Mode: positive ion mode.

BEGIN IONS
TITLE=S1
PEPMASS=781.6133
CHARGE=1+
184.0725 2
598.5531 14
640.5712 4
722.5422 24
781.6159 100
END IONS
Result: Ion C43H87N2NaO6P+, likely [M+Na]+ of C43H87N2O6P; structure open. Class: Sphingolipids. Confidence 0.90. Retention 7.3 min.
Peak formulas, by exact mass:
640.5712 = C42H74NO3+
722.5422 = C40H78NNaO6P+
781.6159 = C43H87N2NaO6P+ (precursor)

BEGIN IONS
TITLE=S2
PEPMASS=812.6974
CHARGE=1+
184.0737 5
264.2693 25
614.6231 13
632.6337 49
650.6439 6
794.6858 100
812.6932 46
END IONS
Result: Ion C48H94NO8+, likely [M+H]+ of C48H93NO8; structure open. Class: Sphingolipids. Confidence 1.00. Retention 8.5 min.
Peak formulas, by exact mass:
264.2693 = C18H34N+
614.6231 = C42H80NO+
632.6337 = C42H82NO2+
650.6439 = C42H84NO3+
794.6858 = C48H92NO7+
812.6932 = C48H94NO8+ (precursor)

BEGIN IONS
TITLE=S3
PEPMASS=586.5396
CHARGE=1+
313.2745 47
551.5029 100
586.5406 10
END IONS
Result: Head-group and chain ions give diacylglycerol: DG 16:0_16:0, C35H68O5, [M+NH4]+. Retention 8.0 min.
Peak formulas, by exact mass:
313.2745 = C19H37O3+
551.5029 = C35H67O4+
586.5406 = C35H72NO5+ (precursor)

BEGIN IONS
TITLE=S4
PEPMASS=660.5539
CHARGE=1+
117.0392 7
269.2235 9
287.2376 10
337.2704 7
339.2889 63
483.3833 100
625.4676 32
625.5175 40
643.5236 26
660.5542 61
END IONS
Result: Fragments are those of a diacylglycerol. Mass fits DG 18:1_20:4, C41H70O5, as [M+NH4]+. Double-bond positions are not determined. Retention 7.8 min.
Peak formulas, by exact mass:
287.2376 = C20H31O+
339.2889 = C21H39O3+
625.5175 = C41H69O4+
660.5542 = C41H74NO5+ (precursor)

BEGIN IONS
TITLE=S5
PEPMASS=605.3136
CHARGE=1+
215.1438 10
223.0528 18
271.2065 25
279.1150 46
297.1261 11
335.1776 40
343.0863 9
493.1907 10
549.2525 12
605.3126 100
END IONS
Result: Level 3: C33H50O6P2 | [M+H]+ | Bis (2,4-di-tert-butylphenyl) pentaerythritol diphosphite or isomer | CC(C)(C)c1cc(C(C)(C)C)ccc1OP1OCC2(COP(Oc3ccc(C(C)(C)C)cc3C(C)(C)C)OC2)CO1. Retention 7.4 min.
Peak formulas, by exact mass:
215.1438 = C15H19O+
223.0528 = C11H12O3P+
271.2065 = C19H27O+
279.1150 = C15H20O3P+
335.1776 = C19H28O3P+
605.3126 = C33H51O6P2+ (precursor)

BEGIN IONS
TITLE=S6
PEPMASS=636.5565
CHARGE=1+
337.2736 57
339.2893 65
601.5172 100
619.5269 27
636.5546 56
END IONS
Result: Level 3: DG 18:1_18:2 | C39H70O5 | [M+NH4]+. Chain lengths come from the fragments; sn-positions and double-bond positions are open. Retention 7.8 min.
Peak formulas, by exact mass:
337.2736 = C21H37O3+
339.2893 = C21H39O3+
601.5172 = C39H69O4+
619.5269 = C39H71O5+
636.5546 = C39H74NO5+ (precursor)

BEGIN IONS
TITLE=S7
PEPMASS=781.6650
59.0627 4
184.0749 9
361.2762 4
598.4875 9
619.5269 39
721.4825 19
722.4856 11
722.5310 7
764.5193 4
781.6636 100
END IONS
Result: No confident match or formula. Retention 8.5 min.

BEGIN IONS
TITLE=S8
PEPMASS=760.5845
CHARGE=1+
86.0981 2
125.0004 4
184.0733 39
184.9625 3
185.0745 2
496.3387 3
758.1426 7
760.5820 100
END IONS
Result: Level 3: PC 34:1 | C42H82NO8P | [M+H]+. Sum composition; the individual chains are not resolved. Retention 6.7 min.
Peak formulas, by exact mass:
125.0004 = C2H6O4P+
184.0733 = C5H15NO4P+
496.3387 = C24H51NO7P+
760.5820 = C42H83NO8P+ (precursor)

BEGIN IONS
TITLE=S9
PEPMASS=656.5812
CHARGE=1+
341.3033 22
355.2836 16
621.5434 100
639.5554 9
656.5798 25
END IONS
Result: Ion formula probably C39H78NO6+. Retention 7.2 min.
Peak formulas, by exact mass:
341.3033 = C21H41O3+
355.2836 = C21H39O4+
621.5434 = C39H73O5+
639.5554 = C39H75O6+
656.5798 = C39H78NO6+ (precursor)

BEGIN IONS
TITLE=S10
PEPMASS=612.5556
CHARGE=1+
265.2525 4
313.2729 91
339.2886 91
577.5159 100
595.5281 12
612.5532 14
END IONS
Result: [M+NH4]+ of DG 16:0_18:1, C37H70O5 (rule-based lipid annotation). Retention 8.0 min.
Peak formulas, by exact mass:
265.2525 = C18H33O+
313.2729 = C19H37O3+
339.2886 = C21H39O3+
595.5281 = C37H71O5+
612.5532 = C37H74NO5+ (precursor)

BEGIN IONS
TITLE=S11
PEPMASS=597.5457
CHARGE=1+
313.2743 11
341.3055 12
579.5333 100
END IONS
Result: Ion C37H73O5+, likely [M+H]+ of C37H72O5; structure open. Class: Glycerolipids. Confidence 1.00. Retention 8.5 min.
Peak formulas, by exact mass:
313.2743 = C19H37O3+
341.3055 = C21H41O3+
579.5333 = C37H71O4+

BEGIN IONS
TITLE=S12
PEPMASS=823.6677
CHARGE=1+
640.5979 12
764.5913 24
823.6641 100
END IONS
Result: [M+Na]+ of SM 41:1;O2, C46H93N2O6P. Confidence 0.95. Retention 8.2 min.
Peak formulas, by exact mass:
764.5913 = C43H84NNaO6P+
823.6641 = C46H93N2NaO6P+ (precursor)

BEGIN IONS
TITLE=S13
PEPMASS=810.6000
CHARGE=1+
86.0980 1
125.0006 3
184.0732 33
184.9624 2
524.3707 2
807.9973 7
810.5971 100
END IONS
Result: Level 3: PC 38:4 | C46H84NO8P | [M+H]+. Retention 7.0 min.
Peak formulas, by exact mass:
125.0006 = C2H6O4P+
184.0732 = C5H15NO4P+
524.3707 = C26H55NO7P+
810.5971 = C46H85NO8P+ (precursor)

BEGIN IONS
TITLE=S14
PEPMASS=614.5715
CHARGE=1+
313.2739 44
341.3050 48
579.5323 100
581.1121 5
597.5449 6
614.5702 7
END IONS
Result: Head-group and chain ions give diacylglycerol: DG 16:0_18:0, C37H72O5, [M+NH4]+. Branching and the place of the chain on the backbone are not determined. Retention 8.4 min.
Peak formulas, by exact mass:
313.2739 = C19H37O3+
341.3050 = C21H41O3+
579.5323 = C37H71O4+
597.5449 = C37H73O5+
614.5702 = C37H76NO5+ (precursor)

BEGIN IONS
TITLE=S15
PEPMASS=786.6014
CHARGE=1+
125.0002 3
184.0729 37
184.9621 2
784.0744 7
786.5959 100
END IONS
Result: PC 36:2, C44H84NO8P, [M+H]+; phosphatidylcholine by its class-specific fragments. Only the total of carbons and double bonds is known. Retention 6.9 min.
Peak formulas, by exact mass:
125.0002 = C2H6O4P+
184.0729 = C5H15NO4P+
786.5959 = C44H85NO8P+ (precursor)

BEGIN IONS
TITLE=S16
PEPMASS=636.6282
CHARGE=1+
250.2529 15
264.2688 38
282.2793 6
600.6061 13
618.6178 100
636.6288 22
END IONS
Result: Cer 41:1;O2, C41H81NO3, [M+H]+; ceramide by its class-specific fragments. Sum composition; the individual chains are not resolved. Retention 8.8 min.
Peak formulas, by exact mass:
250.2529 = C17H32N+
264.2688 = C18H34N+
282.2793 = C18H36NO+
600.6061 = C41H78NO+
618.6178 = C41H80NO2+
636.6288 = C41H82NO3+ (precursor)

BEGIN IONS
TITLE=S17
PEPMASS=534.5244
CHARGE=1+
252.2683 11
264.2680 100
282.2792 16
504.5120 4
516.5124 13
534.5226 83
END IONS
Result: The ion is C35H68NO2+. Class: Sphingolipids. Confidence 1.00. Retention 7.2 min.
Peak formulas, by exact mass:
252.2683 = C17H34N+
264.2680 = C18H34N+
282.2792 = C18H36NO+
504.5120 = C34H66NO+
516.5124 = C35H66NO+
534.5226 = C35H68NO2+ (precursor)

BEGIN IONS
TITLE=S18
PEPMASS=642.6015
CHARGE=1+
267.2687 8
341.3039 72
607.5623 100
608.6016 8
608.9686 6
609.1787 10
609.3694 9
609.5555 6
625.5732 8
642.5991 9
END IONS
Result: Lipid: DG 18:0_18:0 (C39H76O5, [M+NH4]+). The spectrum gives chain length, not branching or attachment site. Retention 8.9 min.
Peak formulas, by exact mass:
267.2687 = C18H35O+
341.3039 = C21H41O3+
642.5991 = C39H80NO5+ (precursor)

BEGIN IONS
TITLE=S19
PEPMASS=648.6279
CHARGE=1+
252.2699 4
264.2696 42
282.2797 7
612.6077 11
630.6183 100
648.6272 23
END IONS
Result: Level 3: Cer 18:1;O2/24:1 | C42H81NO3 | [M+H]+. Double-bond positions are not determined. Retention 8.6 min.
Peak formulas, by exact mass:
252.2699 = C17H34N+
264.2696 = C18H34N+
282.2797 = C18H36NO+
612.6077 = C42H78NO+
630.6183 = C42H80NO2+
648.6272 = C42H82NO3+ (precursor)

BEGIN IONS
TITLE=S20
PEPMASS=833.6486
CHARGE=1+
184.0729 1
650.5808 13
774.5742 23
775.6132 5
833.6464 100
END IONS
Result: [M+Na]+ of SM 42:3;O2, C47H91N2O6P. Confidence 0.96. Retention 7.4 min.
Peak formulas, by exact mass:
774.5742 = C44H82NNaO6P+
833.6464 = C47H91N2NaO6P+ (precursor)

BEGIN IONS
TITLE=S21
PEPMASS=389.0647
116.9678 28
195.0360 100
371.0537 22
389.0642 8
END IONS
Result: No confident match or formula. Retention 8.8 min.

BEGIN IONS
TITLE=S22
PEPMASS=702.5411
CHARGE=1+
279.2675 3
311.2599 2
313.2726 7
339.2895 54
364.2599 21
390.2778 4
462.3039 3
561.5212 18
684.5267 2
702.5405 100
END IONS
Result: Ion C39H77NO7P+, likely [M+H]+ of C39H76NO7P; structure open. Class: Glycerophospholipids. Confidence 1.00. Retention 7.2 min.
Peak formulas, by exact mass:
279.2675 = C19H35O+
311.2599 = C19H35O3+
313.2726 = C19H37O3+
339.2895 = C21H39O3+
364.2599 = C18H39NO4P+
390.2778 = C20H41NO4P+
561.5212 = C37H69O3+
702.5405 = C39H77NO7P+ (precursor)

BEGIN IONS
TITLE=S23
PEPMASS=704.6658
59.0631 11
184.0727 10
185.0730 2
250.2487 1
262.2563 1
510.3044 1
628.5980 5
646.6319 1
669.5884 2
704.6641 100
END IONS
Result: Not annotated. Retention 8.2 min.

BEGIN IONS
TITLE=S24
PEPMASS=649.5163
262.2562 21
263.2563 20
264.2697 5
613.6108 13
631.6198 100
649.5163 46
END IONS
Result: Unassigned. Retention 8.7 min.

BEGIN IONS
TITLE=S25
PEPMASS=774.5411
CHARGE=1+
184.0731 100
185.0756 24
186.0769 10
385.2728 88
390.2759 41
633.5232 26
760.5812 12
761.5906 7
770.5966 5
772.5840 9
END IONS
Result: The ion is C45H77NO7P+. Class: Glycerophospholipids. Confidence 0.99. Retention 6.8 min.
Peak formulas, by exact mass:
184.0731 = C5H15NO4P+
390.2759 = C20H41NO4P+

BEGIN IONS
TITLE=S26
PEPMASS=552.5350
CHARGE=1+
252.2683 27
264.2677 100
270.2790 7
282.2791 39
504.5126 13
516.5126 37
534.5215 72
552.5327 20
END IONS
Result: Head-group and chain ions give ceramide: Cer 18:1;O2/17:0, C35H69NO3, [M+H]+. Double-bond positions are not determined. Retention 7.2 min.
Peak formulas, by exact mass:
252.2683 = C17H34N+
264.2677 = C18H34N+
270.2790 = C17H36NO+
282.2791 = C18H36NO+
504.5126 = C34H66NO+
516.5126 = C35H66NO+
552.5327 = C35H70NO3+ (precursor)

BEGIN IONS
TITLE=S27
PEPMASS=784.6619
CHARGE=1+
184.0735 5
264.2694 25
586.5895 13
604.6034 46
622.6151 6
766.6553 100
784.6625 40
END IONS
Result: Ion C46H90NO8+, likely [M+H]+ of C46H89NO8; structure open. Class: Sphingolipids. Confidence 1.00. Retention 8.0 min.
Peak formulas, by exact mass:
264.2694 = C18H34N+
586.5895 = C40H76NO+
604.6034 = C40H78NO2+
622.6151 = C40H80NO3+
766.6553 = C46H88NO7+
784.6625 = C46H90NO8+ (precursor)

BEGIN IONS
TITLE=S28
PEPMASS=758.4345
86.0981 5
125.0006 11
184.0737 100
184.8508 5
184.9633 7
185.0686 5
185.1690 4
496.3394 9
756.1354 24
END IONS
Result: No annotation. Retention 6.5 min.

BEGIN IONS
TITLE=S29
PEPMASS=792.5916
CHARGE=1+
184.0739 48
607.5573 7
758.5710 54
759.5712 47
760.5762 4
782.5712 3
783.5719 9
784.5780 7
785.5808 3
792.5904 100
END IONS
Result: ether phosphatidylcholine; PC O-38:6; C46H82NO7P; [M+H]+. Sum composition; the individual chains are not resolved. Retention 6.4 min.
Peak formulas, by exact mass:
184.0739 = C5H15NO4P+
792.5904 = C46H83NO7P+ (precursor)

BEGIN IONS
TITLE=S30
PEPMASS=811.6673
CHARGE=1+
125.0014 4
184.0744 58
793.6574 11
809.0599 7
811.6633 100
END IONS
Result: Level 3: SM 42:3;O2 | C47H91N2O6P | [M+H]+. Retention 7.4 min.
Peak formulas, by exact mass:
184.0744 = C5H15NO4P+
793.6574 = C47H90N2O5P+
811.6633 = C47H92N2O6P+ (precursor)

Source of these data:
Sample origin: Homo sapiens
Method: positive mode QTOF
Material: fasted plasma
Clinical group: bipolar disorder (type I)
Title: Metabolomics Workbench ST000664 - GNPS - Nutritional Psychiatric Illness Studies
